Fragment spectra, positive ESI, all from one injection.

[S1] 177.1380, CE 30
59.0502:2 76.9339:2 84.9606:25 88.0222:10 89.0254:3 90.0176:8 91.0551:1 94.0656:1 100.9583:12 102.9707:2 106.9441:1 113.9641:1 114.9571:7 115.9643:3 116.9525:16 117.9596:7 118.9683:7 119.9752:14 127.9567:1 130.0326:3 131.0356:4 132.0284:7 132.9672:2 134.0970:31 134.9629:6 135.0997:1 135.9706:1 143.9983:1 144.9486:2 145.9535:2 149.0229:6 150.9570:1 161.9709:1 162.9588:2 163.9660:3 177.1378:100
No confident match or formula. RT 19.2 min.

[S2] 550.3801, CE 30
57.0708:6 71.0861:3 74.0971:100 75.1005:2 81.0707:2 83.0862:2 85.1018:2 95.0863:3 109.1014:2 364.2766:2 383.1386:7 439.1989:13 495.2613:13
No confident match or formula. RT 17.9 min.

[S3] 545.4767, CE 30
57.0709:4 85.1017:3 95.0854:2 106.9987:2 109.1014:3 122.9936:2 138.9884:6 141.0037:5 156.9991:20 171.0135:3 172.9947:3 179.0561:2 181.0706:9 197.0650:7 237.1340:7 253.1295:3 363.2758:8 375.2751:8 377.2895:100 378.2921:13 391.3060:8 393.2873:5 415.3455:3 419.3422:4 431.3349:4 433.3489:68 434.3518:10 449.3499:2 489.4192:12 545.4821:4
No confident match or formula. RT 18.0 min.

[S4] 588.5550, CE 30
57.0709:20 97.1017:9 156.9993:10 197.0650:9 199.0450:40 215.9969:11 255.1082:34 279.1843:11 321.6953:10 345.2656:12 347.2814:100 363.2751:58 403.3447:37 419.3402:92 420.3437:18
Unassigned. RT 18.6 min.

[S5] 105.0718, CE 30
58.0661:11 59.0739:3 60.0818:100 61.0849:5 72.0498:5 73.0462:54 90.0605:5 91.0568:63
No confident match or formula. RT 17.9 min.

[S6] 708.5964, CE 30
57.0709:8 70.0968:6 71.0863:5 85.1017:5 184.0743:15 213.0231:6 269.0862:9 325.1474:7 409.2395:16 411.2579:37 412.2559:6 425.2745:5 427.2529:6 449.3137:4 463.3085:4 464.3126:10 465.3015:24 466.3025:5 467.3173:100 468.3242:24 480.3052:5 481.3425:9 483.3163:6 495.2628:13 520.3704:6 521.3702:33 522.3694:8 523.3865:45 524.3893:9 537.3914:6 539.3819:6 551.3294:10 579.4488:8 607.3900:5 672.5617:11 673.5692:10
Unknown. RT 18.3 min.

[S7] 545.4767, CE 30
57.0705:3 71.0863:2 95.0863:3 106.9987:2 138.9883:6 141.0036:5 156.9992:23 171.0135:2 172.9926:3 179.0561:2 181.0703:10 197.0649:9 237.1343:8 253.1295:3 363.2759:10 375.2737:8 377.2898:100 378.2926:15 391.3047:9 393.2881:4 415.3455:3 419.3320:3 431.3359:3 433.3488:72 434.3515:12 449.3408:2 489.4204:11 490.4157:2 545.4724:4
No annotation. RT 17.8 min.

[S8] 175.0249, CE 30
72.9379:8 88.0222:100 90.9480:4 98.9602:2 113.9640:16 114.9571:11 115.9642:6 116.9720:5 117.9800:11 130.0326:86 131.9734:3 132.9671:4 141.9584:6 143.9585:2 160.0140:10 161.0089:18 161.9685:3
Unknown. RT 19.9 min.

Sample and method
Sample origin: Homo sapiens
Acquired on: Agilent 6545 QTOF
Preparation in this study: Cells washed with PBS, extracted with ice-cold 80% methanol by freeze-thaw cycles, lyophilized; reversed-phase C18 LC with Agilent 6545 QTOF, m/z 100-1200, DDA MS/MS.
Material: breast cancer cells
Strain: MDA-MB-231
Genotype: KDM2B knockdown (shKDM2B)
Extract: 80% methanol
Sample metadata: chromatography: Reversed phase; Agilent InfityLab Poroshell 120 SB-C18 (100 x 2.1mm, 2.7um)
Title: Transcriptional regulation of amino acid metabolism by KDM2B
